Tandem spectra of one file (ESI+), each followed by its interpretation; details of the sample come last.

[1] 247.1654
74.060,146 "C3H8NO+ (loss of C8H15NO3)";86.097,999 "C5H12N+ (loss of C6H11NO4)";102.055,29
116.071,256 "C5H10NO2+ (loss of C6H13NO2)";134.081,661 "C5H12NO3+ (loss of C6H11NO)";144.066,122 "C6H10NO3+ (loss of C5H13NO)"
219.018,37;229.155,87 "C11H21N2O3+ (loss of H2O)";247.167,36 "precursor"
Result: Ion C11H23N2O4+, likely [M+H]+ of C11H22N2O4; structure open. Class: Carboxylic acids and derivatives. Confidence 0.99. Eluted at 426 s.
Ranked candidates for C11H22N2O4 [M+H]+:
- CCC(C)C(N)C(=O)NC(C(=O)OC)C(C)O (in silico) 10%
- something else 90%

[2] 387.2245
70.066,969 "C4H8N+";72.081,137 "C4H10N+";74.060,30
84.081,43 "C5H10N+";86.060,21;86.097,441 "C5H12N+"
112.087,22;116.071,125 "C5H10NO2+";127.087,999 "C6H11N2O+"
129.103,31;141.102,35;143.118,68 "C7H15N2O+"
144.081,24;155.082,915 "C7H11N2O2+";157.097,25
169.098,35;171.114,49 "C8H15N2O2+";175.119,36
183.150,72 "C10H19N2O+";185.093,21;199.108,25
217.118,55 "C9H17N2O4+ (loss of C8H14N2O2)";233.150,23;240.171,166 "C12H22N3O2+ (loss of C5H9NO4)"
268.166,189 "C13H22N3O3+ (loss of C4H9NO3)";272.161,33;369.214,61 "C17H29N4O5+ (loss of H2O)"
387.224,44 "precursor"
Result: Ion C17H31N4O6+, likely [M+H]+ of C17H30N4O6; structure open. Class: Polypeptides. Confidence 0.99. Eluted at 433 s.
Ranked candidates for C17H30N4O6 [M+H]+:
- CCC(C)C(NC(=O)C1CCCN1C(=O)CN)C(=O)NC(C(=O)O)C(C)O (in silico) 12%
- something else 88%

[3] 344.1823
70.066,747 "C4H8N+";72.081,24;84.044,34
84.081,106 "C5H10N+";86.097,537 "C5H12N+";88.039,39
104.053,104;110.071,94 "C5H8N3+";116.071,999 "C5H10NO2+"
120.081,26;129.102,71 "C6H13N2O+";171.077,37
183.113,70 "C9H15N2O2+ (loss of C6H11NO4)";183.148,20;196.061,86 "C9H10NO4+ (loss of C6H16N2O2)"
201.106,25;201.124,93 "C9H17N2O3+ (loss of C6H9NO3)";213.088,34
213.124,72 "C10H17N2O3+ (loss of C5H9NO3)";229.119,94 "C10H17N2O4+ (loss of C5H9NO2)";231.098,253 "C9H15N2O5+ (loss of C6H11NO)"
344.184,30 "precursor"
Result: Ion C15H26N3O6+, likely [M+H]+ of C15H25N3O6; structure open. Class: Polypeptides. Confidence 0.98. Eluted at 438 s.
Ranked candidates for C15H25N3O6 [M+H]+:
- Ile-Asp-Pro, CCC(C)C(N)C(=O)NC(CC(=O)O)C(=O)N1CCCC1C(=O)O 49%
- Leu-Asp-Pro, CC(C)CC(N)C(=O)NC(CC(=O)O)C(=O)N1CCCC1C(=O)O 11%
- something else 40%

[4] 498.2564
70.066,999 "C4H8N+";84.045,27;102.055,23
141.102,80 "C7H13N2O+";169.097,98 "C8H13N2O2+";181.097,66 "C9H13N2O2+"
199.108,40;201.124,819 "C9H17N2O3+";209.093,48 "C10H13N2O3+"
227.103,21;252.135,42 "C12H18N3O3+";259.129,38
272.161,186 "C12H22N3O4+";498.256,25 "precursor"
Result: Ion formula C22H36N5O8+; adduct and structure open. Class: Polypeptides. Confidence 0.93. Eluted at 448 s.

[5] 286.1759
70.066,999 "C4H8N+";72.081,50 "C4H10N+";75.056,67 "C2H7N2O+"
84.044,32;84.081,50 "C5H10N+";86.097,449 "C5H12N+"
110.071,49 "C5H8N3+ (loss of C8H16O4)";116.071,842 "C5H10NO2+ (loss of C8H14N2O2)";120.081,37
127.087,168 "C6H11N2O+ (loss of C7H13NO3)";129.102,36;143.118,358 "C7H15N2O+ (loss of C6H9NO3)"
144.066,112 "C6H10NO3+ (loss of C7H14N2O)";155.082,151 "C7H11N2O2+ (loss of C6H13NO2)";171.113,42 "C8H15N2O2+ (loss of C5H9NO2)"
173.092,63 "C7H13N2O3+ (loss of C6H11NO)";201.087,48 "C8H13N2O4+ (loss of C5H11N)";214.130,21
229.155,102 "C11H21N2O3+ (loss of C2H3NO)";286.176,122 "precursor"
Result: Ion C13H24N3O4+, likely [M+H]+ of C13H23N3O4; structure open. Confidence 0.95. Eluted at 454 s.
Ranked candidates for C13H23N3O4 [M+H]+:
- Gly-Pro-Ile, CCC(C)C(NC(=O)C1CCCN1C(=O)CN)C(=O)O 15%
- Gly-Pro-Leu, CC(C)CC(NC(=O)C1CCCN1C(=O)CN)C(=O)O 10%
- something else 75%

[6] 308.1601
70.066,117;72.081,34;76.022,66
84.045,239 "C4H6NO+";84.081,99 "C5H10N+";86.097,75 "C5H12N+"
103.054,35;110.071,36;115.087,67 "C5H11N2O+ (loss of C10H11NO3)"
116.071,59;120.081,999 "C8H10N+ (loss of C7H12N2O4)";129.102,50 "C6H13N2O+ (loss of C9H9NO3)"
131.049,40 "C9H7O+ (loss of C6H15N3O3)";143.082,44;144.066,444 "C6H10NO3+ (loss of C9H12N2O)"
144.102,44 "C7H14NO2+ (loss of C8H8N2O2)";156.077,26;161.092,388 "C6H13N2O3+ (loss of C9H9NO)"
161.128,36 "C7H17N2O2+ (loss of C8H5NO2)";162.022,49;165.103,29 "C9H13N2O+ (loss of C6H9NO3)"
166.086,59;179.049,42;291.133,58 "C15H19N2O4+ (loss of NH3)"
308.160,87 "precursor"
Result: Level 3: related to the [M+H]+ ion of Phe-Gln, NC(=O)CCC(NC(=O)C(N)Cc1ccccc1)C(=O)O, with +CH2 (+14.0157 Da). That gives C15H21N3O4 ([M+H]+). Treat the relationship as a lead only. Eluted at 456 s.

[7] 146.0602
86.097,78;91.054,85 "C7H7+ (loss of C2HNO)";99.044,30
100.022,25;100.047,113;117.058,30
118.065,999 "C8H8N+ (loss of CO)";128.042,23;128.070,23
146.061,270 "precursor"
Result: Ion formula C9H8NO+; adduct and structure open. Possibly formed in the source. Confidence 1.00. Eluted at 457 s.

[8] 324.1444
70.066,340 "C4H8N+";72.081,64 "C4H10N+";85.029,88 "C4H5O2+"
86.097,737 "C5H12N+";87.032,70;91.054,219 "C7H7+"
97.029,329 "C5H5O2+";103.054,74 "C8H7+";112.040,133 "C5H6NO2+"
116.071,49 "C5H10NO2+";120.081,699 "C8H10N+";121.065,249 "C8H9O+"
127.039,123 "C6H7O3+ (loss of C10H15NO3)";130.065,101 "C9H8N+ (loss of C7H14O6)";131.049,64 "C9H7O+ (loss of C7H15NO5)"
132.081,298 "C9H10N+ (loss of C7H12O6)";136.076,405 "C8H10NO+ (loss of C8H12O5)";143.058,99
144.081,83 "C10H10N+ (loss of C6H12O6)";158.093,54;161.069,50
171.081,56 "C12H11O+ (loss of C4H11NO5)";175.119,145;180.102,372 "C10H14NO2+ (loss of C6H8O4)"
192.102,98 "C11H14NO2+ (loss of C5H8O4)";198.092,111 "C13H12NO+ (loss of C3H10O5)";202.087,61 "C12H12NO2+ (loss of C4H10O4)"
216.103,58 "C13H14NO2+ (loss of C3H8O4)";246.113,168 "C14H16NO3+ (loss of C2H6O3)";249.160,81
255.145,77;258.113,217 "C15H16NO3+ (loss of CH6O3)";264.123,142 "C14H18NO4+ (loss of C2H4O2)"
272.172,99;306.133,999 "C16H20NO5+ (loss of H2O)";324.145,365 "precursor"
Result: Ion formula C16H22NO6+; adduct and structure open. Confidence 1.00. Eluted at 458 s.

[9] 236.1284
70.066,44;87.068,42;91.054,68 "C7H7+ (loss of C6H11NO3)"
103.054,36 "C8H7+ (loss of C5H11NO3)";118.065,26 "C8H8N+ (loss of C5H10O3)";119.073,401
120.081,63 "C8H10N+ (loss of C5H8O3)";131.049,20 "C9H7O+ (loss of C4H11NO2)";131.086,26
157.089,22;172.112,143 "C12H14N+ (loss of CH2O2 + H2O)";190.123,999 "C12H16NO+ (loss of CH2O2)"
236.128,165 "precursor"
Result: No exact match. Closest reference: a known compound, CC(O)CNC(Cc1ccccc1)C(=O)O ([M+H]+ 224.1281), shifted by +12.0000 (+C). So [M+H]+ of C13H17NO3. The link is tentative. Eluted at 458 s.

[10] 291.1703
70.065,130 "C4H8N+";72.081,51 "C4H10N+";81.070,25
84.081,38;86.097,72 "C5H12N+";98.097,132 "C6H12N+ (loss of C10H11NO3)"
102.092,37;110.072,26;115.123,109 "C6H15N2+ (loss of C10H8O3)"
117.034,64 "C8H5O+ (loss of C8H18N2O2)";123.117,26;130.065,50 "C9H8N+ (loss of C7H15NO3)"
141.102,29;145.029,459 "C9H5O2+ (loss of C7H18N2O)";145.049,22
149.060,31;172.076,26;177.055,999 "C10H9O3+ (loss of C6H14N2)"
201.103,54 "C12H13N2O+ (loss of C4H10O2)";202.108,36;248.128,28
273.123,59;291.170,199 "precursor"
Result: Ion C16H23N2O3+, likely [M+H]+ of C16H22N2O3; structure open. Confidence 0.79. Eluted at 460 s.
Ranked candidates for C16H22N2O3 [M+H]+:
- COc1cc(C=CC(=O)NC2CCN(C)CC2)ccc1O (in silico) 16%
- something else 84%

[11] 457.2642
70.066,999 "C4H8N+";71.069,33;72.081,264 "C4H10N+"
75.056,26;84.045,45 "C4H6NO+";84.081,23
86.097,141 "C5H12N+";98.060,33;116.071,35
144.066,57 "C6H10NO3+";162.076,157 "C6H12NO4+";169.134,515 "C9H17N2O+"
183.149,65 "C10H19N2O+";184.153,34;185.165,32
197.129,370 "C10H17N2O2+";211.144,41 "C11H19N2O2+";212.148,28
227.103,28;261.145,97 "C11H21N2O5+ (loss of C10H16N2O2)";296.197,64 "C15H26N3O3+ (loss of C6H11NO4)"
358.198,183 "C16H28N3O6+ (loss of C5H9NO)";457.266,265 "precursor"
Result: Ion C21H37N4O7+, likely [M+H]+ of C21H36N4O7; structure open. Class: Polypeptides. Confidence 0.97. Eluted at 464 s.

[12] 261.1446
70.065,23 "C4H8N+ (loss of C7H13NO5)";84.045,156 "C4H6NO+ (loss of C7H15NO4)";84.081,23 "C5H10N+ (loss of C6H11NO5)"
86.097,999 "C5H12N+ (loss of C6H9NO5)";88.039,149 "C3H6NO2+ (loss of C8H15NO3)";110.024,54 "C5H4NO2+ (loss of C6H17NO3)"
113.107,37 "C6H13N2+ (loss of C5H8O5)";120.081,205 "C8H10N+ (loss of C3H11NO5)";130.050,40
132.102,175 "C6H14NO2+ (loss of C5H7NO3)";141.102,113 "C7H13N2O+ (loss of C4H8O4)";146.118,269 "C7H16NO2+ (loss of C4H5NO3)"
156.102,33 "C8H14NO2+ (loss of C3H7NO3)";166.087,101 "C9H12NO2+ (loss of C2H9NO3)";183.113,60 "C9H15N2O2+ (loss of C2H6O3)"
198.112,44 "C10H16NO3+ (loss of CH5NO2)";201.124,366 "C9H17N2O3+ (loss of C2H4O2)";226.108,68 "C11H16NO4+ (loss of H2O + NH3)"
243.135,24 "C11H19N2O4+ (loss of H2O)";244.118,42;261.148,62 "precursor"
Result: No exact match. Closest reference: aspartylleucine, CC(C)CC(NC(=O)C(N)CC(=O)O)C(=O)O ([M+H]+ 247.1288), shifted by +14.0157 (+CH2). Ion C11H21N2O5+, neutral C11H20N2O5. The formula is firmer than the structure. Eluted at 471 s.

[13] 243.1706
70.066,340 "C4H8N+ (loss of C8H15NO3)";86.097,311 "C5H12N+ (loss of C7H11NO3)";129.102,25
130.086,999 "C6H12NO2+ (loss of C6H11NO)";243.170,94 "precursor"
Result: Ion C12H23N2O3+, likely [M+H]+ of C12H22N2O3; structure open. Class: Carboxylic acids and derivatives. Confidence 0.98. Eluted at 471 s.

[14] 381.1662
70.066,159 "C4H8N+";72.081,46 "C4H10N+";84.081,47 "C5H10N+"
85.029,66 "C4H5O2+";86.097,298 "C5H12N+";120.081,534 "C8H10N+"
121.084,165;129.070,45 "C10H9+";130.065,142 "C9H8N+"
132.081,98 "C9H10N+";136.076,55 "C8H10NO+";144.081,251 "C10H10N+"
156.081,494 "C11H10N+";160.076,999 "C10H10NO+";168.081,117 "C12H10N+"
170.060,168 "C11H8NO+";170.097,40;172.061,82 "C7H10NO4+"
183.092,176 "C12H11N2+ (loss of C6H14O7)";184.076,54 "C12H10NO+ (loss of C6H15NO6)";186.092,41 "C12H12NO+ (loss of C6H13NO6)"
198.092,57 "C13H12NO+ (loss of C5H13NO6)";202.087,557 "C12H12NO2+ (loss of C6H13NO5)";210.092,47
216.103,78;232.082,170 "C9H14NO6+ (loss of C9H11NO)";233.166,118 "C14H21N2O+ (loss of C4H4O6)"
234.169,107;240.103,95 "C15H14NO2+ (loss of C3H11NO5)";243.113,544 "C14H15N2O2+ (loss of C4H10O5)"
258.112,301 "C15H16NO3+ (loss of C3H9NO4)";276.123,453 "C15H18NO4+ (loss of C3H7NO3)";285.123,77 "C16H17N2O3+ (loss of C2H8O4)"
345.145,232 "C18H21N2O5+ (loss of 2 H2O)";346.129,261 "C18H20NO6+ (loss of H2O + NH3)";363.156,342 "C18H23N2O6+ (loss of H2O)"
Result: Ion C18H25N2O7+, likely [M+H]+ of C18H24N2O7; structure open. Confidence 0.99. Eluted at 472 s.
Ranked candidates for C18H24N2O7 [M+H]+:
- COC(=O)C(N)Cc1cn(C2OC(CO)C(O)C(O)C2O)c2ccccc12 (in silico) 10%
- CNC(Cc1c(C2OC(CO)C(O)C(O)C2O)[nH]c2ccccc12)C(=O)O 5%
- COC(=O)C(N)Cc1c(C2OC(CO)C(O)C(O)C2O)[nH]c2ccccc12 (in silico) 4%
- something else 81%

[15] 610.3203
70.066,266 "C4H8N+";72.081,106 "C4H10N+";84.045,155 "C4H6NO+"
84.081,54 "C5H10N+";85.029,27;86.060,82 "C4H8NO+"
86.097,864 "C5H12N+";95.061,28;100.076,29
102.055,579 "C4H8NO2+";110.071,691 "C5H8N3+";114.055,335 "C5H8NO2+"
120.081,79 "C8H10N+";129.103,28;130.050,37
136.076,46 "C8H10NO+";156.077,999 "C6H10N3O2+";161.133,89 "C12H17+"
166.062,29;166.087,25;170.093,28
197.129,48 "C10H17N2O2+";215.140,38;237.135,50 "C11H17N4O2+"
243.098,343 "C10H15N2O5+";255.145,288;255.211,52 "C19H27+"
273.221,77 "C19H29O+";328.187,113 "C15H26N3O5+";356.182,344
368.230,28;430.332,164 "C25H42N4O2+•";451.219,27
455.250,65 "C21H35N4O7+ (loss of C6H9N3O2)";592.387,146;610.321,433 "precursor"
Result: Ion C27H44N7O9+, likely [M+H]+ of C27H43N7O9; structure open. Class: Carboxylic acids and derivatives. Confidence 0.98. Eluted at 474 s.

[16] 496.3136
70.066,999 "C4H8N+";72.081,263 "C4H10N+";86.097,150 "C5H12N+"
98.060,60 "C5H8NO+";126.055,27;169.134,61 "C9H17N2O+"
183.150,245 "C10H19N2O+";187.108,823 "C8H15N2O3+";197.129,40 "C10H17N2O2+"
211.144,342 "C11H19N2O2+";286.176,48 "C13H24N3O4+";310.212,193 "C16H28N3O3+ (loss of C8H14N2O3)"
496.317,127 "precursor"
Result: Ion C24H42N5O6+, likely [M+H]+ of C24H41N5O6; structure open. Class: Polypeptides. Confidence 0.99. Eluted at 475 s.
Ranked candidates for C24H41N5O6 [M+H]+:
- CCC(C)C(N)C(=O)N1CCCC1C(=O)NC(C(=O)N1CCCC1C(=O)NC(C)C(=O)O)C(C)C (in silico) 12%
- CC(C)CC(N)C(=O)N1CCCC1C(=O)NC(C(=O)N1CCCC1C(=O)NC(C)C(=O)O)C(C)C (in silico) 8%
- something else 80%

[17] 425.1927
70.065,312 "C4H8N+";81.034,36;86.097,52 "C5H12N+"
91.054,171 "C7H7+";96.045,32;97.029,33
105.070,66 "C8H9+";114.055,120 "C5H8NO2+";116.071,416 "C5H10NO2+"
120.081,372 "C8H10N+";129.070,44 "C10H9+";130.065,78 "C9H8N+"
132.081,122 "C9H10N+";134.097,34;136.076,35
143.086,80 "C11H11+";144.081,82 "C10H10N+";156.081,45 "C11H10N+"
162.092,78 "C10H12NO+";171.081,150 "C12H11O+";194.081,59 "C10H12NO3+"
198.092,311 "C13H12NO+";202.086,50 "C12H12NO2+";210.092,49 "C14H12NO+"
213.123,44 "C10H17N2O3+";228.102,96 "C14H14NO2+ (loss of C6H15NO6)";242.102,64 "C11H16NO5+ (loss of C9H13NO3)"
244.097,119 "C14H14NO3+ (loss of C6H15NO5)";246.113,146 "C14H16NO3+ (loss of C6H13NO5)";247.121,39
263.139,229 "C14H19N2O3+ (loss of C6H10O5)";264.123,472 "C14H18NO4+ (loss of C6H11NO4)";341.150,994 "C19H21N2O4+ (loss of CH8O4)"
371.161,76 "C20H23N2O5+ (loss of 3 H2O)";389.171,999 "C20H25N2O6+ (loss of 2 H2O)";407.182,185 "C20H27N2O7+ (loss of H2O)"
Result: Ion C20H29N2O8+, likely [M+H]+ of C20H28N2O8; structure open. Class: Carboxylic acids and derivatives. Confidence 0.96. Eluted at 476 s.
Ranked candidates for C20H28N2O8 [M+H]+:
- O=C(CNC(Cc1ccccc1)C(=O)N1CCCC1C(=O)O)C(O)C(O)C(O)CO (in silico) 13%
- O=C(O)C1CCCN1C(=O)C(Cc1ccccc1)NCC1(O)OC(CO)C(O)C1O (in silico) 4%
- something else 83%

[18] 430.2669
70.066,95 "C4H8N+";72.081,33;75.056,35
86.097,999 "C5H12N+";87.056,23;101.071,31
110.072,39;116.071,26;129.066,89 "C5H9N2O2+"
136.076,57 "C8H10NO+";141.066,33;141.102,31
143.082,27;143.118,195 "C7H15N2O+";147.077,46 "C5H11N2O3+"
155.118,31;171.113,32;183.113,46 "C9H15N2O2+"
186.088,116 "C7H12N3O3+";200.140,92 "C9H18N3O2+";203.139,48 "C9H19N2O3+"
211.108,23;228.135,155 "C10H18N3O3+";245.185,20
260.161,21;271.177,231 "C12H23N4O3+ (loss of C7H13NO3)";299.171,75 "C13H23N4O4+ (loss of C6H13NO2)"
Result: Ion C19H36N5O6+, likely [M+H]+ of C19H35N5O6; structure open. Confidence 0.94. Eluted at 477 s.

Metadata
Source: Solanum lycopersicum
Mass spectrometer: Q Exactive
This injection: extract: methanol-water (1:1); material: Placenta; method: Scherzo column, positive ESI, Q Exactive
Title: Tomato Endophyte Positive Mode
Tags: Tomato, Endophyte
Repository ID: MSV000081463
